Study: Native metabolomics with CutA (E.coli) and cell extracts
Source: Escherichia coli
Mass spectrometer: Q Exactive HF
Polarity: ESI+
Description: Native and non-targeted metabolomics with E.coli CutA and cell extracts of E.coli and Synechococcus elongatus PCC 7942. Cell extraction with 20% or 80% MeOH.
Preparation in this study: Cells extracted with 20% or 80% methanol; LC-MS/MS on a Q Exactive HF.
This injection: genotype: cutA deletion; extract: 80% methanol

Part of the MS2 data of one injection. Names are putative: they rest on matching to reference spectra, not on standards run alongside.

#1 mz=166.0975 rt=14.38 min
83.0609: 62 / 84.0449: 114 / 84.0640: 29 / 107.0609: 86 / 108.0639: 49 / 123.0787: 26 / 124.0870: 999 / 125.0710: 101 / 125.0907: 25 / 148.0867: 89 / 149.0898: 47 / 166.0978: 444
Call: Ion formula C8H12N3O+; adduct and structure open. Likely class: Organonitrogen compounds.
Peaks:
- m/z 83.0609 C4H7N2+
- m/z 84.0449 C4H6NO+
- m/z 107.0609 C6H7N2+
- m/z 124.0870 C6H10N3+
- m/z 125.0710 C6H9N2O+
- m/z 148.0867 C8H10N3+
- m/z 166.0978 C8H12N3O+ precursor

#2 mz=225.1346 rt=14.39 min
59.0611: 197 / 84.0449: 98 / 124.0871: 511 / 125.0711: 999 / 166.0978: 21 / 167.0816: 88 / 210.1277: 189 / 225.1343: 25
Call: Ion formula C10H17N4O2+; adduct and structure open. Another ion of the same compound would help confirm this.
Peaks:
- m/z 59.0611 C2H7N2+
- m/z 84.0449 C4H6NO+
- m/z 124.0871 C6H10N3+
- m/z 125.0711 C6H9N2O+
- m/z 167.0816 C8H11N2O2+
- m/z 225.1343 C10H17N4O2+ precursor

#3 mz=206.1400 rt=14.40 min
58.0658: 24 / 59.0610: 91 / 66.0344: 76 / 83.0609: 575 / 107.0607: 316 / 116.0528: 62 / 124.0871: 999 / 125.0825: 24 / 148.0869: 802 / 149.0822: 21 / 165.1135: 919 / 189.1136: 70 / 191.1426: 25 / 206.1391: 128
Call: Ion formula C10H16N5+; adduct and structure open.
Peaks:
- m/z 59.0610 C2H7N2+
- m/z 66.0344 C4H4N+
- m/z 83.0609 C4H7N2+
- m/z 107.0607 C6H7N2+
- m/z 124.0871 C6H10N3+
- m/z 148.0869 C8H10N3+
- m/z 165.1135 C8H13N4+
- m/z 189.1136 C10H13N4+
- m/z 206.1391 C10H16N5+ precursor

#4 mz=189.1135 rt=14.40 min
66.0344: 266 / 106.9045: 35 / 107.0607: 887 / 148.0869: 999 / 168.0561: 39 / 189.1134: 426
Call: Ion formula C10H13N4+; adduct and structure open.
Peaks:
- m/z 66.0344 C4H4N+
- m/z 107.0607 C6H7N2+
- m/z 148.0869 C8H10N3+
- m/z 189.1134 C10H13N4+ precursor

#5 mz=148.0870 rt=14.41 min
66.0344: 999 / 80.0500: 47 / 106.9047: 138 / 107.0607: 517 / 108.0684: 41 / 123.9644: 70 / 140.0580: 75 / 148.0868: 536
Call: Ion formula C8H10N3+; adduct and structure open.
Peaks:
- m/z 66.0344 C4H4N+
- m/z 80.0500 C5H6N+
- m/z 107.0607 C6H7N2+
- m/z 148.0868 C8H10N3+ precursor

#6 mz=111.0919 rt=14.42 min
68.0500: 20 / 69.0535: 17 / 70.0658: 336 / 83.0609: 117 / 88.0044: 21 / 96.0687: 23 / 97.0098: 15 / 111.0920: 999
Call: Ion formula C6H11N2+; adduct and structure open.
Peaks:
- m/z 68.0500 C4H6N+
- m/z 70.0658 C4H8N+
- m/z 83.0609 C4H7N2+
- m/z 111.0920 C6H11N2+ precursor

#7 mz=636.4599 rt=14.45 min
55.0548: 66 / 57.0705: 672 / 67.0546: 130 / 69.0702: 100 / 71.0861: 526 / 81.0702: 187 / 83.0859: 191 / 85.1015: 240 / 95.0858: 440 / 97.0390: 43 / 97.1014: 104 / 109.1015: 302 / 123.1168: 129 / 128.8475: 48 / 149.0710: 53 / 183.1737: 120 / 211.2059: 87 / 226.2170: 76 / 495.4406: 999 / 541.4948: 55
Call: Lipid: PE 28:0 (C33H66NO8P, [M+H]+). Sum composition; the individual chains are not resolved.
Peaks:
- m/z 55.0548 C4H7+
- m/z 57.0705 C4H9+
- m/z 67.0546 C5H7+
- m/z 69.0702 C5H9+
- m/z 71.0861 C5H11+
- m/z 81.0702 C6H9+
- m/z 83.0859 C6H11+
- m/z 85.1015 C6H13+
- m/z 95.0858 C7H11+
- m/z 97.1014 C7H13+
- m/z 109.1015 C8H13+
- m/z 123.1168 C9H15+
- m/z 211.2059 C14H27O+
- m/z 226.2170 C14H28NO+
- m/z 495.4406 C31H59O4+

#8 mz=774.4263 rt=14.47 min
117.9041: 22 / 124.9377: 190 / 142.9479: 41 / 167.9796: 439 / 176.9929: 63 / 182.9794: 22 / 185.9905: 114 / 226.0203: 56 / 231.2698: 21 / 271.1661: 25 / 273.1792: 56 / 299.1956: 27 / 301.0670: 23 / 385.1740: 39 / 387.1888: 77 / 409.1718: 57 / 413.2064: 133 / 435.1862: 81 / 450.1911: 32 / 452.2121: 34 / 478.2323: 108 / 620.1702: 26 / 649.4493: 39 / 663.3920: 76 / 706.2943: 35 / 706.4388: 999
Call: No confident match or formula.

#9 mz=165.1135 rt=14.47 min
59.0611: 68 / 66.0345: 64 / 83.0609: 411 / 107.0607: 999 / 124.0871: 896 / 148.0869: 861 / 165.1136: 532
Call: Ion formula C8H13N4+; adduct and structure open.
Peaks:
- m/z 59.0611 C2H7N2+
- m/z 66.0345 C4H4N+
- m/z 83.0609 C4H7N2+
- m/z 107.0607 C6H7N2+
- m/z 124.0871 C6H10N3+
- m/z 148.0869 C8H10N3+
- m/z 165.1136 C8H13N4+ precursor

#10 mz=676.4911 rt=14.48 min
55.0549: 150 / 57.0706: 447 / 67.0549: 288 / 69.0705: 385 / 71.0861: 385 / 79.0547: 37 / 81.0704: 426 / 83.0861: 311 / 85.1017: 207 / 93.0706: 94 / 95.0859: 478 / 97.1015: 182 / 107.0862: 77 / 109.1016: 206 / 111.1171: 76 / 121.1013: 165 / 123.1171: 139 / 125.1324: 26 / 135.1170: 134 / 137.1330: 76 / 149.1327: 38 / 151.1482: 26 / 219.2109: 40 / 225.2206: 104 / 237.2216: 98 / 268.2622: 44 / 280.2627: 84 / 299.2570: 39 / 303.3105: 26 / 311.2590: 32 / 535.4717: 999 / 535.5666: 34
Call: Level 3: PE 31:1 | C36H70NO8P | [M+H]+.
Peaks:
- m/z 55.0549 C4H7+
- m/z 57.0706 C4H9+
- m/z 67.0549 C5H7+
- m/z 69.0705 C5H9+
- m/z 71.0861 C5H11+
- m/z 81.0704 C6H9+
- m/z 83.0861 C6H11+
- m/z 85.1017 C6H13+
- m/z 93.0706 C7H9+
- m/z 95.0859 C7H11+
- m/z 97.1015 C7H13+
- m/z 107.0862 C8H11+
- m/z 109.1016 C8H13+
- m/z 111.1171 C8H15+
- m/z 121.1013 C9H13+
- m/z 123.1171 C9H15+
- m/z 135.1170 C10H15+
- m/z 137.1330 C10H17+
- m/z 219.2109 C16H27+
- m/z 237.2216 C16H29O+

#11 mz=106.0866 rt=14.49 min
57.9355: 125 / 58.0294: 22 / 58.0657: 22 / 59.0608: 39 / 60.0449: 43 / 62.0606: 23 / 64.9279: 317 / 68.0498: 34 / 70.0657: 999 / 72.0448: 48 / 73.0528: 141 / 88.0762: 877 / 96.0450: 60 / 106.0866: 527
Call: Level 2: Diethanolamine | C4H11NO2 | [M+H]+ | C(CO)NCCO. Compound class: Organic nitrogen compounds > Organonitrogen compounds.
Peaks:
- m/z 62.0606 C2H8NO+
- m/z 70.0657 C4H8N+
- m/z 88.0762 C4H10NO+
- m/z 106.0866 C4H12NO2+ precursor

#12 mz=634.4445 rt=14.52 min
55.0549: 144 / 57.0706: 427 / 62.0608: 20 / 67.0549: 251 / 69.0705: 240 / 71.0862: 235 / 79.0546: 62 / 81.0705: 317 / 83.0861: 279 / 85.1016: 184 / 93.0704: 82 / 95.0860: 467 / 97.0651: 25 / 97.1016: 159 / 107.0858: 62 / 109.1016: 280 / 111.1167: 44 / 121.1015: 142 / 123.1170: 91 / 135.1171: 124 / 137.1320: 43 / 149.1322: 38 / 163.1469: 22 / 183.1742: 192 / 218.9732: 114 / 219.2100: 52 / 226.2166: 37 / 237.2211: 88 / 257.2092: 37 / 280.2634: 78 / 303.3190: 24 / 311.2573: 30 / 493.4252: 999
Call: Lipid: PE 28:1 (C33H64NO8P, [M+H]+).
Peaks:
- m/z 55.0549 C4H7+
- m/z 57.0706 C4H9+
- m/z 67.0549 C5H7+
- m/z 69.0705 C5H9+
- m/z 71.0862 C5H11+
- m/z 79.0546 C6H7+
- m/z 81.0705 C6H9+
- m/z 83.0861 C6H11+
- m/z 85.1016 C6H13+
- m/z 93.0704 C7H9+
- m/z 95.0860 C7H11+
- m/z 97.1016 C7H13+
- m/z 107.0858 C8H11+
- m/z 109.1016 C8H13+
- m/z 111.1167 C8H15+
- m/z 121.1015 C9H13+
- m/z 123.1170 C9H15+
- m/z 135.1171 C10H15+
- m/z 137.1320 C10H17+
- m/z 183.1742 C12H23O+
- m/z 237.2211 C16H29O+
- m/z 280.2634 C18H34NO+
- m/z 493.4252 C31H57O4+
